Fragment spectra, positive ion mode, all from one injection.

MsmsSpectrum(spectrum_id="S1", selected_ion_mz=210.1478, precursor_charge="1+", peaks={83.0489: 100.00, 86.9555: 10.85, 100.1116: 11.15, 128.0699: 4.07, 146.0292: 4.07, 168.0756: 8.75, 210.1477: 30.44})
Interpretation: Ion formula C12H20NO2+; adduct and structure open. Estimated probability 1.00. RT = 563 s.
Fragment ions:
m/z 210.1477 C12H20NO2+ precursor
m/z 128.0699 C6H10NO2+ (loss of C6H10)
m/z 100.1116 C6H14N+
m/z 83.0489 C5H7O+

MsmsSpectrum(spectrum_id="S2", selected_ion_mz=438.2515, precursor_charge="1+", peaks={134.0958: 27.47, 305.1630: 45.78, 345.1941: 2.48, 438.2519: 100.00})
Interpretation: Ion C29H32N3O+, likely [M+H]+ of C29H31N3O; structure open. Estimated probability 0.91. RT = 566 s.
Fragment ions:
m/z 438.2519 C29H32N3O+ precursor
m/z 345.1941 C23H25N2O+ (loss of C6H7N)
m/z 305.1630 C20H21N2O+
m/z 134.0958 C9H12N+

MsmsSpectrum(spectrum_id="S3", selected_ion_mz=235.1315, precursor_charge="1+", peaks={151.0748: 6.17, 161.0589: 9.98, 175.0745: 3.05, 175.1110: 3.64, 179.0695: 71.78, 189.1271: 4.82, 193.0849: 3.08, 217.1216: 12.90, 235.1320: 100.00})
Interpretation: Ion formula C14H19O3+; adduct and structure open. Estimated probability 1.00. RT = 567 s.
Fragment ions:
m/z 235.1320 C14H19O3+ precursor
m/z 217.1216 C14H17O2+ (loss of H2O)
m/z 193.0849 C11H13O3+ (loss of C3H6)
m/z 189.1271 C13H17O+ (loss of CH2O2)
m/z 179.0695 C10H11O3+ (loss of C4H8)
m/z 175.1110 C12H15O+ (loss of C2H4O2)
m/z 175.0745 C11H11O2+ (loss of C3H8O)
m/z 161.0589 C10H9O2+ (loss of C4H10O)
m/z 151.0748 C9H11O2+ (loss of C5H8O)

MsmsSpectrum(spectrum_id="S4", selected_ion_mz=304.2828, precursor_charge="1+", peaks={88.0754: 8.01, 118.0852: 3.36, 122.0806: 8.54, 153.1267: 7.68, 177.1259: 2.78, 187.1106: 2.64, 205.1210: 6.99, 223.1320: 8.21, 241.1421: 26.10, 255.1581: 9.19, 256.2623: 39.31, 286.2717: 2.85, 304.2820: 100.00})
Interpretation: Ion formula C17H38NO3+; adduct and structure open. Estimated probability 0.95. RT = 567 s.
Fragment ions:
m/z 304.2820 C17H38NO3+ precursor
m/z 256.2623 C16H34NO+ (loss of CH4O2)
m/z 153.1267 C10H17O+
m/z 122.0806 C4H12NO3+
m/z 118.0852 C5H12NO2+
m/z 88.0754 C4H10NO+
Possible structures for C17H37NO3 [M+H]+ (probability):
N,N-bis(2-hydroxyethyl)tridecan-1-amine oxide, CCCCCCCCCCCCC[N+]([O-])(CCO)CCO (0.39)
other (0.61)

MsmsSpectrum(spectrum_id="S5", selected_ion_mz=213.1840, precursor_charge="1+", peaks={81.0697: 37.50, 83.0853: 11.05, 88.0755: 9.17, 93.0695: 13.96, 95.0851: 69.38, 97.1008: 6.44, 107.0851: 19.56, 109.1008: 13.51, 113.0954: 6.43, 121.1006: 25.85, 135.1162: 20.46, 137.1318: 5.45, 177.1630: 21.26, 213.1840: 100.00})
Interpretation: Ion C13H25O2+, likely [M+H]+ of C13H24O2; structure open. Estimated probability 0.94. RT = 569 s.
Fragment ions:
m/z 213.1840 C13H25O2+ precursor
m/z 177.1630 C13H21+ (loss of 2 H2O)
m/z 137.1318 C10H17+ (loss of C3H8O2)
m/z 135.1162 C10H15+ (loss of C3H10O2)
m/z 113.0954 C7H13O+
m/z 109.1008 C8H13+
m/z 107.0851 C8H11+
m/z 97.1008 C7H13+
m/z 95.0851 C7H11+
m/z 93.0695 C7H9+
m/z 83.0853 C6H11+
m/z 81.0697 C6H9+

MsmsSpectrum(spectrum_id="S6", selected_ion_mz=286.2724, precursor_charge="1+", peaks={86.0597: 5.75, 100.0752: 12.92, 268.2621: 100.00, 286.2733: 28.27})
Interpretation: Ion C17H36NO2+, likely [M+H]+ of C17H35NO2; structure open. Estimated probability 0.88. RT = 573 s.
Fragment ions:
m/z 286.2733 C17H36NO2+ precursor
m/z 268.2621 C17H34NO+ (loss of H2O)
m/z 100.0752 C5H10NO+
m/z 86.0597 C4H8NO+

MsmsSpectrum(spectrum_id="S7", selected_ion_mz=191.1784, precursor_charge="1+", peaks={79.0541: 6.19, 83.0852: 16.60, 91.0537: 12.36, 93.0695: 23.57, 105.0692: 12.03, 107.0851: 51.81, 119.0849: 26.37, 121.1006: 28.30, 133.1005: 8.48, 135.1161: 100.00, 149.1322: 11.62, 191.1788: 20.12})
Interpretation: Ion formula C14H23+; adduct and structure open. May be an in-source fragment. Estimated probability 1.00. RT = 575 s.
Fragment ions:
m/z 191.1788 C14H23+ precursor
m/z 149.1322 C11H17+ (loss of C3H6)
m/z 135.1161 C10H15+ (loss of C4H8)
m/z 133.1005 C10H13+ (loss of C4H10)
m/z 121.1006 C9H13+ (loss of C5H10)
m/z 119.0849 C9H11+ (loss of C5H12)
m/z 107.0851 C8H11+ (loss of C6H12)
m/z 105.0692 C8H9+ (loss of C6H14)
m/z 93.0695 C7H9+ (loss of C7H14)
m/z 91.0537 C7H7+
m/z 83.0852 C6H11+
m/z 79.0541 C6H7+

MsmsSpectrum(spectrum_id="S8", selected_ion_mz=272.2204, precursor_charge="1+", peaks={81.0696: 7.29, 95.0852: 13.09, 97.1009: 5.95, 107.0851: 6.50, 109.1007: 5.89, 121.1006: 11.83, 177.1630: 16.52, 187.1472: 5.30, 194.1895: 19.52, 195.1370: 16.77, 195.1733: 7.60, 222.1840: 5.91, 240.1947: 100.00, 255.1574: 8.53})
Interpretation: Ion formula C15H30NO3+; adduct and structure open. Estimated probability 1.00. RT = 576 s.
Fragment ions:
m/z 240.1947 C14H26NO2+ (loss of CH4O)
m/z 222.1840 C14H24NO+ (loss of CH6O2)
m/z 195.1733 C13H23O+ (loss of C2H7NO2)
m/z 195.1370 C12H19O2+ (loss of C3H11NO)
m/z 194.1895 C13H24N+ (loss of C2H6O3)
m/z 187.1472 C14H19+ (loss of CH11NO3)
m/z 177.1630 C13H21+ (loss of C2H9NO3)
m/z 121.1006 C9H13+
m/z 109.1007 C8H13+
m/z 107.0851 C8H11+
m/z 97.1009 C7H13+
m/z 95.0852 C7H11+
m/z 81.0696 C6H9+

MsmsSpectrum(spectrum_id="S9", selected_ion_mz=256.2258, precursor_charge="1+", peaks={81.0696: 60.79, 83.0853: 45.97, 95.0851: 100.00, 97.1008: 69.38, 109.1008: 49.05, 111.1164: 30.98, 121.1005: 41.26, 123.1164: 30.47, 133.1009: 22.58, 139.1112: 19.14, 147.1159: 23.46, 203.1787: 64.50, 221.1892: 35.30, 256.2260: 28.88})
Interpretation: Ion formula C15H30NO2+; adduct and structure open. Estimated probability 0.99. RT = 577 s.
Fragment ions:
m/z 256.2260 C15H30NO2+ precursor
m/z 221.1892 C15H25O+ (loss of H2O + NH3)
m/z 203.1787 C15H23+ (loss of 2 H2O + NH3)
m/z 139.1112 C9H15O+
m/z 133.1009 C10H13+
m/z 123.1164 C9H15+
m/z 121.1005 C9H13+
m/z 111.1164 C8H15+
m/z 109.1008 C8H13+
m/z 97.1008 C7H13+
m/z 95.0851 C7H11+
m/z 83.0853 C6H11+
m/z 81.0696 C6H9+

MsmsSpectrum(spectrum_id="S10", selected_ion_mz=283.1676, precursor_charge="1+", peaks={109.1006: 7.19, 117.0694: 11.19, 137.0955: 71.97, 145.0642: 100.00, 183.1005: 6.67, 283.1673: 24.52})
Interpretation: Ion C19H23O2+, likely [M+H]+ of C19H22O2; structure open. Estimated probability 0.90. RT = 578 s.
Fragment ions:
m/z 283.1673 C19H23O2+ precursor
m/z 145.0642 C10H9O+
m/z 137.0955 C9H13O+
m/z 117.0694 C9H9+
m/z 109.1006 C8H13+

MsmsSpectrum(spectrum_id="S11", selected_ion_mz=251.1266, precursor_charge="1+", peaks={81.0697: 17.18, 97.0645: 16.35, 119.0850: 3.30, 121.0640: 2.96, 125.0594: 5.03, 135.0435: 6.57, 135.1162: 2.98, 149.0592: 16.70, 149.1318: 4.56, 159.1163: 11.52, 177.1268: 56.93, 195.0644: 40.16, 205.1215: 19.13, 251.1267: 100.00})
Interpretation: Ion C14H19O4+, likely [M+H]+ of C14H18O4; structure open. Estimated probability 0.90. RT = 581 s.
Fragment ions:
m/z 251.1267 C14H19O4+ precursor
m/z 205.1215 C13H17O2+ (loss of CH2O2)
m/z 195.0644 C10H11O4+ (loss of C4H8)
m/z 177.1268 C12H17O+ (loss of C2H2O3)
m/z 159.1163 C12H15+ (loss of C2H4O4)
m/z 149.1318 C11H17+
m/z 149.0592 C9H9O2+
m/z 135.1162 C10H15+
m/z 135.0435 C8H7O2+
m/z 125.0594 C7H9O2+
m/z 121.0640 C8H9O+
m/z 119.0850 C9H11+
m/z 97.0645 C6H9O+
m/z 81.0697 C6H9+
Possible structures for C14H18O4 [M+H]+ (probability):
CC1=C(C)C2(C)OC1(C)C1(C)C(=O)OC(=O)C21C (0.09)
3,6-ditert-butylfuro[3,2-b]furan-2,5-dione, CC(C)(C)C1=C2OC(=O)C(C(C)(C)C)=C2OC1=O (0.05)
C=CC1(C)COC(=O)C12OC(C(C)CC)=CC2=O (0.03)
other (0.83)

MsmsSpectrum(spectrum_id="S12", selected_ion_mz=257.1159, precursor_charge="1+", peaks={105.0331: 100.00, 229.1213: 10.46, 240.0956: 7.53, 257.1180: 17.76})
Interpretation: Ion formula C16H17O3+; adduct and structure open. Estimated probability 0.99. RT = 581 s.
Fragment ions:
m/z 257.1180 C16H17O3+ precursor
m/z 229.1213 C15H17O2+ (loss of CO)
m/z 105.0331 C7H5O+

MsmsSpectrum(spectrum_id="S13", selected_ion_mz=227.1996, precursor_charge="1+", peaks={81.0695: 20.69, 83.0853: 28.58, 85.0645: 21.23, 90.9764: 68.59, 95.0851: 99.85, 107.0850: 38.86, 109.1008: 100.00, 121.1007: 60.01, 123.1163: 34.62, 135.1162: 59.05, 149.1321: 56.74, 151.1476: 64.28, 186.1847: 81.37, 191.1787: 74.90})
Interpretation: Ion C14H27O2+, likely [M+H]+ of C14H26O2; structure open. Estimated probability 0.91. RT = 582 s.
Fragment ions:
m/z 191.1787 C14H23+ (loss of 2 H2O)
m/z 151.1476 C11H19+ (loss of C3H8O2)
m/z 149.1321 C11H17+ (loss of C3H10O2)
m/z 123.1163 C9H15+
m/z 121.1007 C9H13+
m/z 109.1008 C8H13+
m/z 107.0850 C8H11+
m/z 95.0851 C7H11+
m/z 85.0645 C5H9O+
m/z 83.0853 C6H11+
m/z 81.0695 C6H9+

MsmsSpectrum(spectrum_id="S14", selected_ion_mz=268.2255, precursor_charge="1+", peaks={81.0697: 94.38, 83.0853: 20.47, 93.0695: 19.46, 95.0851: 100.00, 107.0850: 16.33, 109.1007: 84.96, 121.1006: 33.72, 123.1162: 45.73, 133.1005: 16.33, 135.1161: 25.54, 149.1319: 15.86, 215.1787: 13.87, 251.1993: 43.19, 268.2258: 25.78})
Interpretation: Ion formula C16H30NO2+; adduct and structure open. Estimated probability 0.97. RT = 582 s.
Fragment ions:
m/z 268.2258 C16H30NO2+ precursor
m/z 251.1993 C16H27O2+ (loss of NH3)
m/z 215.1787 C16H23+ (loss of 2 H2O + NH3)
m/z 149.1319 C11H17+
m/z 135.1161 C10H15+
m/z 133.1005 C10H13+
m/z 123.1162 C9H15+
m/z 121.1006 C9H13+
m/z 109.1007 C8H13+
m/z 107.0850 C8H11+
m/z 95.0851 C7H11+
m/z 93.0695 C7H9+
m/z 83.0853 C6H11+
m/z 81.0697 C6H9+

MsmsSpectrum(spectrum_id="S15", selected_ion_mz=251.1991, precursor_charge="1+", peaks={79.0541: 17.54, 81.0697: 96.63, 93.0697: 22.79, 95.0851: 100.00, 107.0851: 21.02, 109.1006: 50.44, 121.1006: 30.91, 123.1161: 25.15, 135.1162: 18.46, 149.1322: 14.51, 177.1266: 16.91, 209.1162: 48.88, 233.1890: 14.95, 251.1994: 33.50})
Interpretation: Ion formula C16H27O2+; adduct and structure open. Estimated probability 1.00. RT = 583 s.
Fragment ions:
m/z 251.1994 C16H27O2+ precursor
m/z 233.1890 C16H25O+ (loss of H2O)
m/z 177.1266 C12H17O+ (loss of C4H10O)
m/z 149.1322 C11H17+
m/z 135.1162 C10H15+
m/z 123.1161 C9H15+
m/z 121.1006 C9H13+
m/z 109.1006 C8H13+
m/z 107.0851 C8H11+
m/z 95.0851 C7H11+
m/z 93.0697 C7H9+
m/z 81.0697 C6H9+
m/z 79.0541 C6H7+

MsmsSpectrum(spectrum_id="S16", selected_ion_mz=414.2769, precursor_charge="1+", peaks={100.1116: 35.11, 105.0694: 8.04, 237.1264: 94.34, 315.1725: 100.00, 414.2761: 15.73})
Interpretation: Ion C29H36NO+, likely [M+H]+ of C29H35NO; structure open. Class: Benzene and substituted derivatives. Estimated probability 0.98. RT = 583 s.
Fragment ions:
m/z 414.2761 C29H36NO+ precursor
m/z 315.1725 C23H23O+ (loss of C6H13N)
m/z 237.1264 C17H17O+
m/z 105.0694 C8H9+
m/z 100.1116 C6H14N+

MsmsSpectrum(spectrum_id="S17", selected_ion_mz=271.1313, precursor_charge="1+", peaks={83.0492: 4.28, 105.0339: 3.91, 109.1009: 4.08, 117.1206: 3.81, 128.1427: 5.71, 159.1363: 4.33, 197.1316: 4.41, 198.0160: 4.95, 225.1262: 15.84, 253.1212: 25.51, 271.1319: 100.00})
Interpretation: Ion formula C17H19O3+; adduct and structure open. Estimated probability 0.99. RT = 586 s.
Fragment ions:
m/z 271.1319 C17H19O3+ precursor
m/z 253.1212 C17H17O2+ (loss of H2O)
m/z 225.1262 C16H17O+ (loss of CH2O2)
m/z 197.1316 C15H17+ (loss of C2H2O3)
m/z 109.1009 C8H13+
m/z 105.0339 C7H5O+
m/z 83.0492 C5H7O+

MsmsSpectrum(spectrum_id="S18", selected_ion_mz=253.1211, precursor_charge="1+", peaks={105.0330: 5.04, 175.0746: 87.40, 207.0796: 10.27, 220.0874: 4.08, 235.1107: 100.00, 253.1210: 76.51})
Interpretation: Ion formula C17H17O2+; adduct and structure open. Estimated probability 1.00. RT = 586 s.
Fragment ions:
m/z 253.1210 C17H17O2+ precursor
m/z 235.1107 C17H15O+ (loss of H2O)
m/z 207.0796 C15H11O+ (loss of C2H6O)
m/z 175.0746 C11H11O2+ (loss of C6H6)
m/z 105.0330 C7H5O+

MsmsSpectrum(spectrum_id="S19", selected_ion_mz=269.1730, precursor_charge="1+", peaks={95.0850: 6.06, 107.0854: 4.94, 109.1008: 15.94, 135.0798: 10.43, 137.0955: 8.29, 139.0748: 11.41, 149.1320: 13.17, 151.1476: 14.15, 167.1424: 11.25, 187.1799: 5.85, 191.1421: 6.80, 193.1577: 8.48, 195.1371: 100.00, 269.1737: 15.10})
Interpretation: Ion formula C15H25O4+; adduct and structure open. Estimated probability 1.00. RT = 587 s.
Fragment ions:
m/z 269.1737 C15H25O4+ precursor
m/z 195.1371 C12H19O2+ (loss of C3H6O2)
m/z 193.1577 C13H21O+ (loss of C2H4O3)
m/z 191.1421 C13H19O+ (loss of C2H6O3)
m/z 167.1424 C11H19O+
m/z 151.1476 C11H19+
m/z 149.1320 C11H17+
m/z 139.0748 C8H11O2+
m/z 137.0955 C9H13O+
m/z 135.0798 C9H11O+
m/z 109.1008 C8H13+
m/z 107.0854 C8H11+
m/z 95.0850 C7H11+

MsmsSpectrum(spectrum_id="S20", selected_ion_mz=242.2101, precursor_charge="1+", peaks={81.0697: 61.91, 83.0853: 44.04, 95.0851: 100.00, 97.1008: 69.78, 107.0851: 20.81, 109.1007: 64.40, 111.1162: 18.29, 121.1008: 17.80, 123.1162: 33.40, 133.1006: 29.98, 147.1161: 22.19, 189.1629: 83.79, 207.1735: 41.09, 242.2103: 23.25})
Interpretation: Ion formula C14H28NO2+; adduct and structure open. Estimated probability 1.00. RT = 587 s.
Fragment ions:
m/z 242.2103 C14H28NO2+ precursor
m/z 207.1735 C14H23O+ (loss of H2O + NH3)
m/z 189.1629 C14H21+ (loss of 2 H2O + NH3)
m/z 147.1161 C11H15+ (loss of C3H13NO2)
m/z 133.1006 C10H13+
m/z 123.1162 C9H15+
m/z 121.1008 C9H13+
m/z 111.1162 C8H15+
m/z 109.1007 C8H13+
m/z 107.0851 C8H11+
m/z 97.1008 C7H13+
m/z 95.0851 C7H11+
m/z 83.0853 C6H11+
m/z 81.0697 C6H9+

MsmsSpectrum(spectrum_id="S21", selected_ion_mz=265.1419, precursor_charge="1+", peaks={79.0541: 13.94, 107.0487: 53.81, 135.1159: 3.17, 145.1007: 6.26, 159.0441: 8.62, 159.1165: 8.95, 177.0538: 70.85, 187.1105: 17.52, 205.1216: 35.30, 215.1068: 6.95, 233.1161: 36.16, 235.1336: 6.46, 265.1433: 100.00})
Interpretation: Ion formula C15H21O4+; adduct and structure open. Estimated probability 1.00. RT = 588 s.
Fragment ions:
m/z 265.1433 C15H21O4+ precursor
m/z 233.1161 C14H17O3+ (loss of CH4O)
m/z 215.1068 C14H15O2+ (loss of CH6O2)
m/z 205.1216 C13H17O2+ (loss of C2H4O2)
m/z 187.1105 C13H15O+ (loss of C2H6O3)
m/z 177.0538 C10H9O3+ (loss of C5H12O)
m/z 159.1165 C12H15+
m/z 145.1007 C11H13+
m/z 135.1159 C10H15+
m/z 107.0487 C7H7O+
m/z 79.0541 C6H7+

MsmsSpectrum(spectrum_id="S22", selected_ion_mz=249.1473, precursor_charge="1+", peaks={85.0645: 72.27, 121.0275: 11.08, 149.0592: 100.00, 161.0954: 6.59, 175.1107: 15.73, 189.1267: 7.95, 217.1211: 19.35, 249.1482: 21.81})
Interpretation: Ion formula C15H21O3+; adduct and structure open. Estimated probability 1.00. RT = 589 s.
Fragment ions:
m/z 249.1482 C15H21O3+ precursor
m/z 217.1211 C14H17O2+ (loss of CH4O)
m/z 189.1267 C13H17O+ (loss of C2H4O2)
m/z 175.1107 C12H15O+ (loss of C3H6O2)
m/z 161.0954 C11H13O+ (loss of C4H8O2)
m/z 149.0592 C9H9O2+
m/z 121.0275 C7H5O2+
m/z 85.0645 C5H9O+

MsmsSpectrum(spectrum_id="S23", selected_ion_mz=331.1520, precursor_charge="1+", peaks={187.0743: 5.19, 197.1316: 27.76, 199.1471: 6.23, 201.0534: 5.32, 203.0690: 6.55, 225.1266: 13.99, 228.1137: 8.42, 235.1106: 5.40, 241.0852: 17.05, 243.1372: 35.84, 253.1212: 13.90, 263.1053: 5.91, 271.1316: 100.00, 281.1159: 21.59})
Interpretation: Ion formula C19H23O5+; adduct and structure open. Estimated probability 1.00. RT = 590 s.
Fragment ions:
m/z 281.1159 C18H17O3+ (loss of CH6O2)
m/z 271.1316 C17H19O3+ (loss of C2H4O2)
m/z 263.1053 C18H15O2+ (loss of CH8O3)
m/z 253.1212 C17H17O2+ (loss of C2H6O3)
m/z 243.1372 C16H19O2+ (loss of C3H4O3)
m/z 241.0852 C15H13O3+ (loss of C4H10O2)
m/z 235.1106 C17H15O+ (loss of C2H8O4)
m/z 225.1266 C16H17O+
m/z 203.0690 C12H11O3+
m/z 201.0534 C12H9O3+
m/z 199.1471 C15H19+
m/z 197.1316 C15H17+
m/z 187.0743 C12H11O2+

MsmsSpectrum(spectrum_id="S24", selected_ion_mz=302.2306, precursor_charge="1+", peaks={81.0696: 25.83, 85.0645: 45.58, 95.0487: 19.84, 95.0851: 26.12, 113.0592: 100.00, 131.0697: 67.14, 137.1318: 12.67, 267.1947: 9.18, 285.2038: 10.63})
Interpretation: Ion C16H32NO4+, likely [M+NH4]+ of C16H28O4; structure open. Estimated probability 0.98. RT = 593 s.
Fragment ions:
m/z 267.1947 C16H27O3+ (loss of H2O + NH3)
m/z 137.1318 C10H17+
m/z 131.0697 C6H11O3+
m/z 113.0592 C6H9O2+
m/z 95.0851 C7H11+
m/z 95.0487 C6H7O+
m/z 85.0645 C5H9O+
m/z 81.0696 C6H9+

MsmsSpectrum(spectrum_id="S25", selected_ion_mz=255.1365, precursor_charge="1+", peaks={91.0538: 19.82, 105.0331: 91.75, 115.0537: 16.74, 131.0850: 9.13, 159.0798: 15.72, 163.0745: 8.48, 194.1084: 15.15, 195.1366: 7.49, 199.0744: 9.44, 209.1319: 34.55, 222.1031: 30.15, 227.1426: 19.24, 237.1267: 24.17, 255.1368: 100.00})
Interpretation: Ion formula C17H19O2+; adduct and structure open. Estimated probability 1.00. RT = 593 s.
Fragment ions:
m/z 255.1368 C17H19O2+ precursor
m/z 237.1267 C17H17O+ (loss of H2O)
m/z 227.1426 C16H19O+ (loss of CO)
m/z 222.1031 C16H14O+•
m/z 209.1319 C16H17+ (loss of CH2O2)
m/z 199.0744 C13H11O2+ (loss of C4H8)
m/z 194.1084 C15H14+•
m/z 163.0745 C10H11O2+ (loss of C7H8)
m/z 159.0798 C11H11O+ (loss of C6H8O)
m/z 131.0850 C10H11+
m/z 115.0537 C9H7+
m/z 105.0331 C7H5O+
m/z 91.0538 C7H7+

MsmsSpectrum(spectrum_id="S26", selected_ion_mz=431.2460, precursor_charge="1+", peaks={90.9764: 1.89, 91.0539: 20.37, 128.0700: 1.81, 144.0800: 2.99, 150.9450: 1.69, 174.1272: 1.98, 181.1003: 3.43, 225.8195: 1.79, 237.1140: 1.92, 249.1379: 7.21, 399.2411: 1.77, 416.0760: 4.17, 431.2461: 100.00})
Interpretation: Ion formula C31H31N2+; adduct and structure open. Estimated probability 0.97. RT = 593 s.
Fragment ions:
m/z 431.2461 C31H31N2+ precursor
m/z 249.1379 C17H17N2+
m/z 181.1003 C14H13+
m/z 174.1272 C12H16N+
m/z 144.0800 C10H10N+
m/z 91.0539 C7H7+

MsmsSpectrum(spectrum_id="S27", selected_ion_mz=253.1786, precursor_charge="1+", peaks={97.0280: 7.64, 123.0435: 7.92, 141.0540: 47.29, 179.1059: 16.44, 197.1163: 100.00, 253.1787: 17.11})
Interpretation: Ion C15H25O3+, likely [M+H]+ of C15H24O3; structure open. Estimated probability 0.94. RT = 594 s.
Fragment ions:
m/z 253.1787 C15H25O3+ precursor
m/z 197.1163 C11H17O3+ (loss of C4H8)
m/z 179.1059 C11H15O2+ (loss of C4H10O)
m/z 141.0540 C7H9O3+
m/z 123.0435 C7H7O2+
m/z 97.0280 C5H5O2+
Possible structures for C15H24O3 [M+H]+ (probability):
5,7-ditert-butyl-8-oxabicyclo[3.2.1]octane-3,6-dione, CC(C)(C)C1C(=O)C2(C(C)(C)C)CC(=O)CC1O2 (0.09)
CC(C)(C)CC(=O)C=CC=CC(=O)OC(C)(C)C (in silico) (0.04)
other (0.87)

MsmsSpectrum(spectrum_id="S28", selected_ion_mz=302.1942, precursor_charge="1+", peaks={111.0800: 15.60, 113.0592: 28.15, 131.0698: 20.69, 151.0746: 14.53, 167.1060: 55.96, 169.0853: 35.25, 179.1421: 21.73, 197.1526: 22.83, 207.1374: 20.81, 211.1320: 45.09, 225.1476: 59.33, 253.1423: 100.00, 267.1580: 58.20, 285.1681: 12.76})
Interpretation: Ion C15H28NO5+, likely [M+NH4]+ of C15H24O5; structure open. Estimated probability 1.00. RT = 596 s.
Fragment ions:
m/z 285.1681 C15H25O5+ (loss of NH3)
m/z 267.1580 C15H23O4+ (loss of H2O + NH3)
m/z 253.1423 C14H21O4+ (loss of CH7NO)
m/z 225.1476 C13H21O3+ (loss of C2H7NO2)
m/z 211.1320 C12H19O3+ (loss of C3H9NO2)
m/z 207.1374 C13H19O2+ (loss of C2H9NO3)
m/z 197.1526 C12H21O2+
m/z 179.1421 C12H19O+
m/z 169.0853 C9H13O3+
m/z 167.1060 C10H15O2+
m/z 151.0746 C9H11O2+
m/z 131.0698 C6H11O3+
m/z 113.0592 C6H9O2+
m/z 111.0800 C7H11O+

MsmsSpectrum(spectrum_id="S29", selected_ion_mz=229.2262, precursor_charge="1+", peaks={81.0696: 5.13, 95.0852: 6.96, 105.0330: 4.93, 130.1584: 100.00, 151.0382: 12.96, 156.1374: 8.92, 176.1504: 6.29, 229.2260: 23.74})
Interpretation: Ion C13H29N2O+, likely [M+H]+ of C13H28N2O; structure open. Estimated probability 0.97. RT = 596 s.
Fragment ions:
m/z 229.2260 C13H29N2O+ precursor
m/z 156.1374 C9H18NO+ (loss of C4H11N)
m/z 130.1584 C8H20N+ (loss of C5H9NO)
m/z 95.0852 C7H11+
m/z 81.0696 C6H9+
Possible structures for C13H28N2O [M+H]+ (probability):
1,1,3-tributylurea, CCCCNC(=O)N(CCCC)CCCC (0.22)
other (0.78)

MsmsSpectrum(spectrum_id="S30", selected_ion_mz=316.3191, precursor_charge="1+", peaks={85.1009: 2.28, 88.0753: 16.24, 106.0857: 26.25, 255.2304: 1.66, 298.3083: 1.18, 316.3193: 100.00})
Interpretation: Ion formula C19H42NO2+; adduct and structure open. Estimated probability 1.00. RT = 597 s.
Fragment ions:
m/z 316.3193 C19H42NO2+ precursor
m/z 298.3083 C19H40NO+ (loss of H2O)
m/z 85.1009 C6H13+

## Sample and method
Source given for the study: environmental samples
Acquired on: Q Exactive
Study design: Non-targeted LC-MS/MS of dissolved organic matter extracted from Amazon rain-forest soil water. Samples appear to be taken at several sites, replicate plots and depths or times, alongside blanks and QC runs.
Extract: solid phase extraction (PPL), methanol
Setting: Amazon rain-forest soil
Material: soil dissolved organic matter
Method: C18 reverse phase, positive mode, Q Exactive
Dataset: Soil DOM
Repository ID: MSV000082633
